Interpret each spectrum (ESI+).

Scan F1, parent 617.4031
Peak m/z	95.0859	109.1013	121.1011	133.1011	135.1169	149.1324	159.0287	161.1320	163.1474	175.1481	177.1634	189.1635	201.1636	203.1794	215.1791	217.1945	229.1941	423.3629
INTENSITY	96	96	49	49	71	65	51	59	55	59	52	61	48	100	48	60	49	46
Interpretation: Composition C36H57O8+; not identified further. Confidence 1.00. RT 792 s.
Structure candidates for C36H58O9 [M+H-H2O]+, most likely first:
  soyasapogenol B 3-O-beta-glucuronide, CC1(C)CC(O)C2(C)CCC3(C)C(=CCC4C5(C)CCC(OC6OC(C(=O)O)C(O)C(O)C6O)C(C)(CO)C5CCC43C)C2C1 11%
  other 89%
Fragment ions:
  m/z 423.3629 C30H47O+ (C6H10O7 lost)
  m/z 229.1941 C17H25+
  m/z 217.1945 C16H25+
  m/z 215.1791 C16H23+
  m/z 203.1794 C15H23+
  m/z 201.1636 C15H21+
  m/z 189.1635 C14H21+
  m/z 177.1634 C13H21+
  m/z 175.1481 C13H19+
  m/z 163.1474 C12H19+
  m/z 161.1320 C12H17+
  m/z 159.0287 C6H7O5+
  m/z 149.1324 C11H17+
  m/z 135.1169 C10H15+
  m/z 133.1011 C10H13+
  m/z 121.1011 C9H13+
  m/z 109.1013 C8H13+
  m/z 95.0859 C7H11+

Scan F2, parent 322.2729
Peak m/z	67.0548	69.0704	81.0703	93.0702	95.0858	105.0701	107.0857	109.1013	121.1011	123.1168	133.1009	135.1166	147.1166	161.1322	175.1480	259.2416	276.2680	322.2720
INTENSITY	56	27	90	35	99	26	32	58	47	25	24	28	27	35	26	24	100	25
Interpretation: C20H36NO2+; most likely C20H35NO2 as [M+H]+. No structure assigned. Confidence 0.82. RT 788 s.
Structure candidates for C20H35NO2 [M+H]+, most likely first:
  CCCCCC=CCC=CCC=CCCCCCC(N)C(=O)O (in silico) 7%
  CCCCCCC=CC1CCCC1CC=CCCC(N)C(=O)O 5%
  other 88%
Fragment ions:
  m/z 322.2720 C20H36NO2+ (precursor)
  m/z 276.2680 C19H34N+ (CH2O2 lost)
  m/z 259.2416 C19H31+ (CH5NO2 lost)
  m/z 175.1480 C13H19+ (C7H17NO2 lost)
  m/z 161.1322 C12H17+ (C8H19NO2 lost)
  m/z 147.1166 C11H15+ (C9H21NO2 lost)
  m/z 135.1166 C10H15+ (C10H21NO2 lost)
  m/z 133.1009 C10H13+ (C10H23NO2 lost)
  m/z 123.1168 C9H15+ (C11H21NO2 lost)
  m/z 121.1011 C9H13+
  m/z 109.1013 C8H13+
  m/z 107.0857 C8H11+
  m/z 105.0701 C8H9+
  m/z 95.0858 C7H11+
  m/z 93.0702 C7H9+
  m/z 81.0703 C6H9+
  m/z 69.0704 C5H9+
  m/z 67.0548 C5H7+

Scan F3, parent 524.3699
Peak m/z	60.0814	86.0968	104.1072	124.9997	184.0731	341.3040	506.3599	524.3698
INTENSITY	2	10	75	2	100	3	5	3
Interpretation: Level 3: LPC 18:0 | C26H54NO7P | [M+H]+. The spectrum gives chain length, not branching or attachment site. RT 797 s.
Fragment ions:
  m/z 524.3698 C26H55NO7P+ (precursor)
  m/z 506.3599 C26H53NO6P+ (H2O lost)
  m/z 184.0731 C5H15NO4P+
  m/z 104.1072 C5H14NO+
  m/z 86.0968 C5H12N+

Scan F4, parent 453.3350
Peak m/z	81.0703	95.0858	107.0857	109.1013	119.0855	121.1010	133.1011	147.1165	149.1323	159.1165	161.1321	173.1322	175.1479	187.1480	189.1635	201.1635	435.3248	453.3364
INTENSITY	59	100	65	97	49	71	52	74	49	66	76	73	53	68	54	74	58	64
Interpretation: Composition C30H45O3+; not identified further. Confidence 1.00. RT 786 s.
Fragment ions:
  m/z 453.3364 C30H45O3+ (precursor)
  m/z 435.3248 C30H43O2+ (H2O lost)
  m/z 201.1635 C15H21+
  m/z 189.1635 C14H21+
  m/z 187.1480 C14H19+
  m/z 175.1479 C13H19+
  m/z 173.1322 C13H17+
  m/z 161.1321 C12H17+
  m/z 159.1165 C12H15+
  m/z 149.1323 C11H17+
  m/z 147.1165 C11H15+
  m/z 133.1011 C10H13+
  m/z 121.1010 C9H13+
  m/z 119.0855 C9H11+
  m/z 109.1013 C8H13+
  m/z 107.0857 C8H11+
  m/z 95.0858 C7H11+
  m/z 81.0703 C6H9+

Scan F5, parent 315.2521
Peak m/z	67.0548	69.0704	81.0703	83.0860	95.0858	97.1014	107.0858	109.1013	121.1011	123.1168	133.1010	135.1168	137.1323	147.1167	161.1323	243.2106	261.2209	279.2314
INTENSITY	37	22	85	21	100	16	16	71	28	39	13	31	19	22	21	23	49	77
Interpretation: C18H35O4+; most likely C18H34O4 as [M+H]+. No structure assigned. Confidence 0.81. RT 798 s.
Structure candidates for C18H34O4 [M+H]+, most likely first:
  18-hydroxy-(9,10)-epoxy-octadecanoate, O=C(O)CCCCCCCC1OC1CCCCCCCCO 10%
  other 90%
Fragment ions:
  m/z 279.2314 C18H31O2+ (2 H2O lost)
  m/z 261.2209 C18H29O+ (3 H2O lost)
  m/z 243.2106 C18H27+ (H8O4 lost)
  m/z 161.1323 C12H17+ (C6H18O4 lost)
  m/z 147.1167 C11H15+ (C7H20O4 lost)
  m/z 137.1323 C10H17+ (C8H18O4 lost)
  m/z 135.1168 C10H15+ (C8H20O4 lost)
  m/z 133.1010 C10H13+ (C8H22O4 lost)
  m/z 123.1168 C9H15+ (C9H20O4 lost)
  m/z 121.1011 C9H13+ (C9H22O4 lost)
  m/z 109.1013 C8H13+
  m/z 107.0858 C8H11+
  m/z 97.1014 C7H13+
  m/z 95.0858 C7H11+
  m/z 83.0860 C6H11+
  m/z 81.0703 C6H9+
  m/z 69.0704 C5H9+
  m/z 67.0548 C5H7+

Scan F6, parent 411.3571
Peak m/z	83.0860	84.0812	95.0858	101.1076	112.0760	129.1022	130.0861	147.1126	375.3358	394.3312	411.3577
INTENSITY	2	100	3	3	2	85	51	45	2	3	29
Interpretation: C24H47N2O3+; most likely C24H46N2O3 as [M+H]+. No structure assigned. Confidence 1.00. RT 790 s.
Fragment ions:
  m/z 411.3577 C24H47N2O3+ (precursor)
  m/z 147.1126 C6H15N2O2+
  m/z 130.0861 C6H12NO2+
  m/z 129.1022 C6H13N2O+
  m/z 84.0812 C5H10N+

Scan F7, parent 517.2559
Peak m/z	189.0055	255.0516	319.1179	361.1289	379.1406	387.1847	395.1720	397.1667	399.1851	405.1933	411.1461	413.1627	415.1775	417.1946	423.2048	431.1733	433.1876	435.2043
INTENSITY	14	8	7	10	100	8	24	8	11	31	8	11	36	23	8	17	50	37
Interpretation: Unassigned. RT 797 s.

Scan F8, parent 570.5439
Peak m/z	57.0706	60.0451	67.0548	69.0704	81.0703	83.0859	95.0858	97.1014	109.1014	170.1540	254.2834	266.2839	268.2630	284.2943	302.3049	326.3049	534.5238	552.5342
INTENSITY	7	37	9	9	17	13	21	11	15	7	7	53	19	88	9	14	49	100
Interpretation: C35H72NO4+; most likely C35H71NO4 as [M+H]+. No structure assigned. Confidence 0.97. RT 793 s.
Fragment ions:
  m/z 552.5342 C35H70NO3+ (H2O lost)
  m/z 534.5238 C35H68NO2+ (2 H2O lost)
  m/z 326.3049 C20H40NO2+
  m/z 302.3049 C18H40NO2+
  m/z 284.2943 C18H38NO+
  m/z 268.2630 C17H34NO+
  m/z 266.2839 C18H36N+
  m/z 254.2834 C17H36N+
  m/z 170.1540 C10H20NO+
  m/z 109.1014 C8H13+
  m/z 97.1014 C7H13+
  m/z 95.0858 C7H11+
  m/z 83.0859 C6H11+
  m/z 81.0703 C6H9+
  m/z 69.0704 C5H9+
  m/z 67.0548 C5H7+
  m/z 60.0451 C2H6NO+
  m/z 57.0706 C4H9+

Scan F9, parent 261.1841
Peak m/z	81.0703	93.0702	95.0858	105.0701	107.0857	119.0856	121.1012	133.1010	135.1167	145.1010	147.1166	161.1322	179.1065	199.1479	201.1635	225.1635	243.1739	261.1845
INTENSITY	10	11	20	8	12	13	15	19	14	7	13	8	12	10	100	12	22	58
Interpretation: Composition C17H25O2+; not identified further. Confidence 0.99. RT 797 s.
Fragment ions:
  m/z 261.1845 C17H25O2+ (precursor)
  m/z 243.1739 C17H23O+ (H2O lost)
  m/z 225.1635 C17H21+ (2 H2O lost)
  m/z 201.1635 C15H21+ (C2H4O2 lost)
  m/z 199.1479 C15H19+ (C2H6O2 lost)
  m/z 179.1065 C11H15O2+ (C6H10 lost)
  m/z 161.1322 C12H17+ (C5H8O2 lost)
  m/z 147.1166 C11H15+ (C6H10O2 lost)
  m/z 145.1010 C11H13+ (C6H12O2 lost)
  m/z 135.1167 C10H15+ (C7H10O2 lost)
  m/z 133.1010 C10H13+ (C7H12O2 lost)
  m/z 121.1012 C9H13+ (C8H12O2 lost)
  m/z 119.0856 C9H11+ (C8H14O2 lost)
  m/z 107.0857 C8H11+ (C9H14O2 lost)
  m/z 105.0701 C8H9+ (C9H16O2 lost)
  m/z 95.0858 C7H11+ (C10H14O2 lost)
  m/z 93.0702 C7H9+ (C10H16O2 lost)
  m/z 81.0703 C6H9+ (C11H16O2 lost)

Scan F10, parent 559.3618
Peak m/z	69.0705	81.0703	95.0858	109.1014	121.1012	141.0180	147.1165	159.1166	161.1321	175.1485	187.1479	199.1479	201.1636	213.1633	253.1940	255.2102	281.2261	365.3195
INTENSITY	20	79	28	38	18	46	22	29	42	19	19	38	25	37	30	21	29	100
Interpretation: Composition C33H51O7+; not identified further. Class: Steroids and steroid derivatives. Confidence 0.98. RT 785 s.
Fragment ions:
  m/z 365.3195 C27H41+ (C6H10O7 lost)
  m/z 281.2261 C21H29+
  m/z 255.2102 C19H27+
  m/z 253.1940 C19H25+
  m/z 213.1633 C16H21+
  m/z 201.1636 C15H21+
  m/z 199.1479 C15H19+
  m/z 187.1479 C14H19+
  m/z 175.1485 C13H19+
  m/z 161.1321 C12H17+
  m/z 159.1166 C12H15+
  m/z 147.1165 C11H15+
  m/z 141.0180 C6H5O4+
  m/z 121.1012 C9H13+
  m/z 109.1014 C8H13+
  m/z 95.0858 C7H11+
  m/z 81.0703 C6H9+
  m/z 69.0705 C5H9+

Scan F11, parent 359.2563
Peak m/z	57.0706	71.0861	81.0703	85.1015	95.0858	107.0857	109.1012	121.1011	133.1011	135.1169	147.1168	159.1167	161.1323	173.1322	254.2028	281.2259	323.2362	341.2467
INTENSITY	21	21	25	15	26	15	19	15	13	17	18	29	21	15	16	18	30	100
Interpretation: Level 3: related to the [M+H-H2O]+ ion of Deoxycholic acid, CC(CCC(=O)O)C1CCC2C3CCC4CC(O)CCC4(C)C3CC(O)C12C, with -CH4 (-16.0313 Da). That gives C23H35O3+. The link is tentative. RT 794 s.
Fragment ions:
  m/z 341.2467 C23H33O2+ (H2O lost)
  m/z 323.2362 C23H31O+ (2 H2O lost)
  m/z 173.1322 C13H17+ (C10H18O3 lost)
  m/z 161.1323 C12H17+ (C11H18O3 lost)
  m/z 159.1167 C12H15+
  m/z 147.1168 C11H15+
  m/z 135.1169 C10H15+
  m/z 133.1011 C10H13+
  m/z 121.1011 C9H13+
  m/z 109.1012 C8H13+
  m/z 107.0857 C8H11+
  m/z 95.0858 C7H11+
  m/z 81.0703 C6H9+

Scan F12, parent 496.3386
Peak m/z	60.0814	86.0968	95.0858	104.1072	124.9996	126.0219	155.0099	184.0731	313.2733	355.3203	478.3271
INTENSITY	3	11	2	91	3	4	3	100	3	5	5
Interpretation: lysophosphatidylcholine; LPC 16:0; C24H50NO7P; [M+H]+. RT 789 s.
Fragment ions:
  m/z 355.3203 C22H43O3+ (C2H8NO4P lost)
  m/z 184.0731 C5H15NO4P+
  m/z 104.1072 C5H14NO+
  m/z 86.0968 C5H12N+

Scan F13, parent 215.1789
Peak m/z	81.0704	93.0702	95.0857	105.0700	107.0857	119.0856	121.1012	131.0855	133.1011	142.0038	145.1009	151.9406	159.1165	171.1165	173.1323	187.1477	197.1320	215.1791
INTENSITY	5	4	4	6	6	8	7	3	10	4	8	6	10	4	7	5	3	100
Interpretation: Composition C16H23+; not identified further. Confidence 1.00. RT 798 s.
Fragment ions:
  m/z 215.1791 C16H23+ (precursor)
  m/z 187.1477 C14H19+ (C2H4 lost)
  m/z 173.1323 C13H17+ (C3H6 lost)
  m/z 171.1165 C13H15+ (C3H8 lost)
  m/z 159.1165 C12H15+ (C4H8 lost)
  m/z 145.1009 C11H13+ (C5H10 lost)
  m/z 133.1011 C10H13+ (C6H10 lost)
  m/z 131.0855 C10H11+ (C6H12 lost)
  m/z 121.1012 C9H13+ (C7H10 lost)
  m/z 119.0856 C9H11+ (C7H12 lost)
  m/z 107.0857 C8H11+ (C8H12 lost)
  m/z 105.0700 C8H9+ (C8H14 lost)
  m/z 95.0857 C7H11+ (C9H12 lost)
  m/z 93.0702 C7H9+ (C9H14 lost)
  m/z 81.0704 C6H9+ (C10H14 lost)

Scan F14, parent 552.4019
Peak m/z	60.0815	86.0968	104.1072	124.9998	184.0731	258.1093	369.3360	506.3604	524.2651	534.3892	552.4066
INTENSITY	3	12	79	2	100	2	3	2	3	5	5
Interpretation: Level 3: LPC 20:0 | C28H58NO7P | [M+H]+. RT 788 s.
Fragment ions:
  m/z 552.4066 C28H59NO7P+ (precursor)
  m/z 184.0731 C5H15NO4P+
  m/z 104.1072 C5H14NO+
  m/z 86.0968 C5H12N+

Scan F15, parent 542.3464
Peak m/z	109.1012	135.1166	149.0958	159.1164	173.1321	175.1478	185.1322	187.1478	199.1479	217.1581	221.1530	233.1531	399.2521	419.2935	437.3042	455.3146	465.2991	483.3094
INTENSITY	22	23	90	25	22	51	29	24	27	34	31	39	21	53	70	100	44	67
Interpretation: Level 4: C32H48NO6+. RT 793 s.
Fragment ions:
  m/z 483.3094 C30H43O5+ (C2H5NO lost)
  m/z 465.2991 C30H41O4+ (C2H7NO2 lost)
  m/z 455.3146 C29H43O4+ (C3H5NO2 lost)
  m/z 437.3042 C29H41O3+ (C3H7NO3 lost)
  m/z 419.2935 C29H39O2+ (C3H9NO4 lost)
  m/z 399.2521 C25H35O4+ (C7H13NO2 lost)
  m/z 233.1531 C15H21O2+
  m/z 221.1530 C14H21O2+
  m/z 217.1581 C15H21O+
  m/z 199.1479 C15H19+
  m/z 187.1478 C14H19+
  m/z 185.1322 C14H17+
  m/z 175.1478 C13H19+
  m/z 173.1321 C13H17+
  m/z 159.1164 C12H15+
  m/z 149.0958 C10H13O+
  m/z 135.1166 C10H15+
  m/z 109.1012 C8H13+

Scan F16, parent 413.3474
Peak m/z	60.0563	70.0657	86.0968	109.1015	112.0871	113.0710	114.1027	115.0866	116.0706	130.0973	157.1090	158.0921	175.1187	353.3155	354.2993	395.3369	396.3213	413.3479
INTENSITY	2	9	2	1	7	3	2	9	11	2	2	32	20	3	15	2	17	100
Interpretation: Putatively C16:0 N-Acyl Arginine (C22H44N4O3, [M+H]+): CCCCCCCCCCCCCCCC(=O)NC(CCCN=C(N)N)C(=O)O Chain isomers are possible. RT 786 s.
Fragment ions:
  m/z 413.3479 C22H45N4O3+ (precursor)
  m/z 396.3213 C22H42N3O3+ (NH3 lost)
  m/z 395.3369 C22H43N4O2+ (H2O lost)
  m/z 354.2993 C21H40NO3+ (CH5N3 lost)
  m/z 353.3155 C21H41N2O2+ (CH4N2O lost)
  m/z 175.1187 C6H15N4O2+
  m/z 158.0921 C6H12N3O2+
  m/z 157.1090 C6H13N4O+
  m/z 130.0973 C5H12N3O+
  m/z 116.0706 C5H10NO2+
  m/z 115.0866 C5H11N2O+
  m/z 114.1027 C5H12N3+
  m/z 113.0710 C5H9N2O+
  m/z 112.0871 C5H10N3+
  m/z 109.1015 C8H13+
  m/z 70.0657 C4H8N+

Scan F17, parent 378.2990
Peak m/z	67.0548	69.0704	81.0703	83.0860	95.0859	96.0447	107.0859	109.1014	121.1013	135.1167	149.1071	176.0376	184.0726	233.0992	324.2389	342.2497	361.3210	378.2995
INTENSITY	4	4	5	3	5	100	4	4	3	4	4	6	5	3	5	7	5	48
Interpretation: Composition C23H40NO3+; not identified further. Confidence 0.96. RT 789 s.
Fragment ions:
  m/z 378.2995 C23H40NO3+ (precursor)
  m/z 96.0447 C5H6NO+
  m/z 95.0859 C7H11+
  m/z 81.0703 C6H9+

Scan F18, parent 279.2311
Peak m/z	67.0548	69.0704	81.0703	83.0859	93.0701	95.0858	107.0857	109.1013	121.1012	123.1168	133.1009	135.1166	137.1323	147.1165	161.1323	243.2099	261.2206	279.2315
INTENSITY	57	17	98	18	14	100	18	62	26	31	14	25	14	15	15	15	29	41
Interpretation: Composition C18H31O2+; not identified further. Class: Fatty Acyls. Confidence 1.00. RT 798 s.
Fragment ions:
  m/z 279.2315 C18H31O2+ (precursor)
  m/z 261.2206 C18H29O+ (H2O lost)
  m/z 243.2099 C18H27+ (2 H2O lost)
  m/z 161.1323 C12H17+ (C6H14O2 lost)
  m/z 147.1165 C11H15+ (C7H16O2 lost)
  m/z 137.1323 C10H17+ (C8H14O2 lost)
  m/z 135.1166 C10H15+ (C8H16O2 lost)
  m/z 133.1009 C10H13+ (C8H18O2 lost)
  m/z 123.1168 C9H15+ (C9H16O2 lost)
  m/z 121.1012 C9H13+ (C9H18O2 lost)
  m/z 109.1013 C8H13+ (C10H18O2 lost)
  m/z 107.0857 C8H11+ (C10H20O2 lost)
  m/z 95.0858 C7H11+ (C11H20O2 lost)
  m/z 93.0701 C7H9+ (C11H22O2 lost)
  m/z 83.0859 C6H11+ (C12H20O2 lost)
  m/z 81.0703 C6H9+ (C12H22O2 lost)
  m/z 69.0704 C5H9+
  m/z 67.0548 C5H7+

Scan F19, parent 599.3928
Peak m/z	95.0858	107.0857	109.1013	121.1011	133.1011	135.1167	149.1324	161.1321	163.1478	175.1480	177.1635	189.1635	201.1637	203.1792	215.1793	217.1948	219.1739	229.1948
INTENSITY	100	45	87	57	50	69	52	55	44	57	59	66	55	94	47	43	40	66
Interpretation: Level 2: C36H54O7 | [M+H]+ | CC(=O)OCC1(C)C(OC(C)=O)CCC2(C)CC3CCC4C(=CC(=O)C5C(C)(C)C(OC(C)=O)CCC45C)CC3(C)CC21 The isomer CC(=O)OCC1(C)C(OC(C)=O)CCC2(C)CC3CCC4=C(CC(=O)C5C4(C)CCC(OC(C)=O)C5(C)C)CC3(C)CC21 fits about as well. RT 792 s.
Fragment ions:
  m/z 229.1948 C17H25+
  m/z 219.1739 C15H23O+
  m/z 217.1948 C16H25+
  m/z 215.1793 C16H23+
  m/z 203.1792 C15H23+
  m/z 201.1637 C15H21+
  m/z 189.1635 C14H21+
  m/z 177.1635 C13H21+
  m/z 175.1480 C13H19+
  m/z 163.1478 C12H19+
  m/z 161.1321 C12H17+
  m/z 149.1324 C11H17+
  m/z 135.1167 C10H15+
  m/z 133.1011 C10H13+
  m/z 121.1011 C9H13+
  m/z 109.1013 C8H13+
  m/z 107.0857 C8H11+
  m/z 95.0858 C7H11+

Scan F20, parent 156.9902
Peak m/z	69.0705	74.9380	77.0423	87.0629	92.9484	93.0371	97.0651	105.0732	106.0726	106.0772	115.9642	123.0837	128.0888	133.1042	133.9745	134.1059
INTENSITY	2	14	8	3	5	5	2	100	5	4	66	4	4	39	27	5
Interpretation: Unassigned. RT 789 s.

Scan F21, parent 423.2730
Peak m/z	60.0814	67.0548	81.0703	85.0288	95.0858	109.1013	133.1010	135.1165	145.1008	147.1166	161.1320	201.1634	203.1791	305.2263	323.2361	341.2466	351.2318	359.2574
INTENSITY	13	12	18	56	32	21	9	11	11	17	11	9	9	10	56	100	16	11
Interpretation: C24H39O6+; most likely C24H38O6 as [M+H]+. No structure assigned. Confidence 0.94. RT 786 s.
Structure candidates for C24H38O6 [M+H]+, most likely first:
  CC(CCC(=O)O)C1CCC2C(C(=O)O)C(C3(C)CCCCC3C(=O)O)CCC12C 18%
  CC(CCC(=O)O)C1CCC(C2CCC3CCCCC3(C)C2C(=O)O)C1(C)C(=O)O 8%
  other 74%
Fragment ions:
  m/z 359.2574 C23H35O3+ (CH2O2 + H2O lost)
  m/z 351.2318 C24H31O2+ (H8O4 lost)
  m/z 341.2466 C23H33O2+ (CH6O4 lost)
  m/z 323.2361 C23H31O+ (CH8O5 lost)
  m/z 305.2263 C23H29+ (CH10O6 lost)
  m/z 203.1791 C15H23+
  m/z 201.1634 C15H21+
  m/z 161.1320 C12H17+
  m/z 147.1166 C11H15+
  m/z 145.1008 C11H13+
  m/z 135.1165 C10H15+
  m/z 133.1010 C10H13+
  m/z 109.1013 C8H13+
  m/z 95.0858 C7H11+
  m/z 85.0288 C4H5O2+
  m/z 81.0703 C6H9+
  m/z 67.0548 C5H7+

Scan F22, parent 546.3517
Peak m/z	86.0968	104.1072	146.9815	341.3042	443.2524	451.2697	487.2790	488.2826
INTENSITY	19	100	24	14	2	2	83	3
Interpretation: [M+Na]+ of LPC 18:0, C26H54NO7P; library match, given at the level the spectrum supports. Compound class: lysophosphatidylcholine. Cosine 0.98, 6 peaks. RT 790 s.
Fragment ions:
  m/z 487.2790 C23H45NaO7P+ (C3H9N lost)
  m/z 443.2524 C21H41NaO6P+ (C5H13NO lost)
  m/z 341.3042 C21H41O3+
  m/z 146.9815 C2H5NaO4P+
  m/z 104.1072 C5H14NO+
  m/z 86.0968 C5H12N+

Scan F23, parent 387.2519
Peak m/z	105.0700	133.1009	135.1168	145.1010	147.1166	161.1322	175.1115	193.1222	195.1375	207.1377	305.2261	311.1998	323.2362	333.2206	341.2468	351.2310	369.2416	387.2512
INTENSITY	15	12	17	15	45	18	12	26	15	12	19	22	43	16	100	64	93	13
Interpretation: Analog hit: Dehydrocholic acid | CC(CCC(=O)O)C1CCC2C3C(=O)CC4CC(=O)CCC4(C)C3CC(=O)C12C | [M+H-H2O]+ | delta +2.0157 | +H2. That gives C24H35O4+. The formula is firmer than the structure. RT 786 s.
Fragment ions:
  m/z 387.2512 C24H35O4+ (precursor)
  m/z 369.2416 C24H33O3+ (H2O lost)
  m/z 351.2310 C24H31O2+ (2 H2O lost)
  m/z 341.2468 C23H33O2+ (CH2O2 lost)
  m/z 333.2206 C24H29O+ (3 H2O lost)
  m/z 323.2362 C23H31O+ (CH2O2 + H2O lost)
  m/z 311.1998 C21H27O2+ (C3H8O2 lost)
  m/z 305.2261 C23H29+ (CH6O4 lost)
  m/z 175.1115 C12H15O+
  m/z 161.1322 C12H17+
  m/z 147.1166 C11H15+
  m/z 145.1010 C11H13+
  m/z 133.1009 C10H13+

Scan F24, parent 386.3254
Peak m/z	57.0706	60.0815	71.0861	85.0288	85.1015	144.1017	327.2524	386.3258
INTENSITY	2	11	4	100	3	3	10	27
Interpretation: [M+H]+ of CAR 15:0, C22H43NO4 (rule-based lipid annotation). RT 791 s.
Fragment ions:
  m/z 386.3258 C22H44NO4+ (precursor)
  m/z 327.2524 C19H35O4+ (C3H9N lost)
  m/z 85.0288 C4H5O2+
  m/z 60.0815 C3H10N+

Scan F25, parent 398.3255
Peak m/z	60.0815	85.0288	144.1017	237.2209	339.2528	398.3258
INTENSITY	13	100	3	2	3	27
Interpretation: Composition C23H44NO4+; not identified further. Class: Fatty Acyls. Confidence 1.00. RT 790 s.
Fragment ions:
  m/z 398.3258 C23H44NO4+ (precursor)
  m/z 85.0288 C4H5O2+
  m/z 60.0815 C3H10N+

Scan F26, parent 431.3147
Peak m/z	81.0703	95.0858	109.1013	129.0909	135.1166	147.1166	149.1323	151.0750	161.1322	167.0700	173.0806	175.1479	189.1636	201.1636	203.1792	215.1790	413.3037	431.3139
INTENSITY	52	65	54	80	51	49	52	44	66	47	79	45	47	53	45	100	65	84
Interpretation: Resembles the [M+H-2H2O]+ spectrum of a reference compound (CC(CCC(O)C(C)C(=O)O)C1CCC2C3C(O)CC4CC(O)CCC4(C)C3CCC12C, m/z 415.3207); the precursor differs by +O. Ion formula C27H43O4+. Treat the relationship as a lead only. RT 792 s.
Fragment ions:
  m/z 431.3139 C27H43O4+ (precursor)
  m/z 413.3037 C27H41O3+ (H2O lost)
  m/z 215.1790 C16H23+
  m/z 203.1792 C15H23+
  m/z 201.1636 C15H21+
  m/z 189.1636 C14H21+
  m/z 175.1479 C13H19+
  m/z 173.0806 C8H13O4+
  m/z 161.1322 C12H17+
  m/z 149.1323 C11H17+
  m/z 147.1166 C11H15+
  m/z 135.1166 C10H15+
  m/z 109.1013 C8H13+
  m/z 95.0858 C7H11+

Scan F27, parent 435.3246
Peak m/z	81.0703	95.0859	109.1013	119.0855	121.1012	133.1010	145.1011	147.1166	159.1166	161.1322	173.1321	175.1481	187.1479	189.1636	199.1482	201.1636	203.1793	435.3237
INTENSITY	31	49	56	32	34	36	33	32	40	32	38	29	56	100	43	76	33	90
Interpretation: Composition C30H43O2+; not identified further. Class: Prenol lipids. Confidence 1.00. RT 789 s.
Fragment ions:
  m/z 435.3237 C30H43O2+ (precursor)
  m/z 203.1793 C15H23+
  m/z 201.1636 C15H21+
  m/z 199.1482 C15H19+
  m/z 189.1636 C14H21+
  m/z 187.1479 C14H19+
  m/z 175.1481 C13H19+
  m/z 173.1321 C13H17+
  m/z 161.1322 C12H17+
  m/z 159.1166 C12H15+
  m/z 147.1166 C11H15+
  m/z 145.1011 C11H13+
  m/z 133.1010 C10H13+
  m/z 121.1012 C9H13+
  m/z 119.0855 C9H11+
  m/z 109.1013 C8H13+
  m/z 95.0859 C7H11+
  m/z 81.0703 C6H9+

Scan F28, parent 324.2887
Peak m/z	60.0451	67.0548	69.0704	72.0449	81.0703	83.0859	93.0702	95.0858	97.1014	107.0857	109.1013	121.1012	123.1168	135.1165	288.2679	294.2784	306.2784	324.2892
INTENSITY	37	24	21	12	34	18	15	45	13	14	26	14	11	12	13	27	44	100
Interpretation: Composition C20H38NO2+; not identified further. Confidence 0.99. RT 785 s.
Structure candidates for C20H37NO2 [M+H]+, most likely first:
  2-amino-1-hydroxyicosa-11,14-dien-3-one, CCCCCC=CCC=CCCCCCCCC(=O)C(N)CO 18%
  other 82%
Fragment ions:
  m/z 324.2892 C20H38NO2+ (precursor)
  m/z 306.2784 C20H36NO+ (H2O lost)
  m/z 294.2784 C19H36NO+ (CH2O lost)
  m/z 288.2679 C20H34N+ (2 H2O lost)
  m/z 135.1165 C10H15+ (C10H23NO2 lost)
  m/z 123.1168 C9H15+
  m/z 121.1012 C9H13+
  m/z 109.1013 C8H13+
  m/z 107.0857 C8H11+
  m/z 97.1014 C7H13+
  m/z 95.0858 C7H11+
  m/z 93.0702 C7H9+
  m/z 83.0859 C6H11+
  m/z 81.0703 C6H9+
  m/z 72.0449 C3H6NO+
  m/z 69.0704 C5H9+
  m/z 67.0548 C5H7+
  m/z 60.0451 C2H6NO+

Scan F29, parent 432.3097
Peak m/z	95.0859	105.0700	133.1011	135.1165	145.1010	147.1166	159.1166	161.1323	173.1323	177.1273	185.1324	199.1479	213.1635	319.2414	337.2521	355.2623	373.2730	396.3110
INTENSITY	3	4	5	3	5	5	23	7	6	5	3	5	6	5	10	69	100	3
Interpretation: The ion is best explained as C26H42NO4+. RT 787 s.
Fragment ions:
  m/z 373.2730 C24H37O3+ (C2H5NO lost)
  m/z 355.2623 C24H35O2+ (C2H7NO2 lost)
  m/z 337.2521 C24H33O+ (C2H9NO3 lost)
  m/z 319.2414 C24H31+ (C2H11NO4 lost)
  m/z 213.1635 C16H21+
  m/z 199.1479 C15H19+
  m/z 177.1273 C12H17O+
  m/z 173.1323 C13H17+
  m/z 161.1323 C12H17+
  m/z 159.1166 C12H15+
  m/z 147.1166 C11H15+
  m/z 145.1010 C11H13+
  m/z 133.1011 C10H13+
  m/z 105.0700 C8H9+

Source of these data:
Sample origin: Mus musculus
Treatment: high-fat diet
Data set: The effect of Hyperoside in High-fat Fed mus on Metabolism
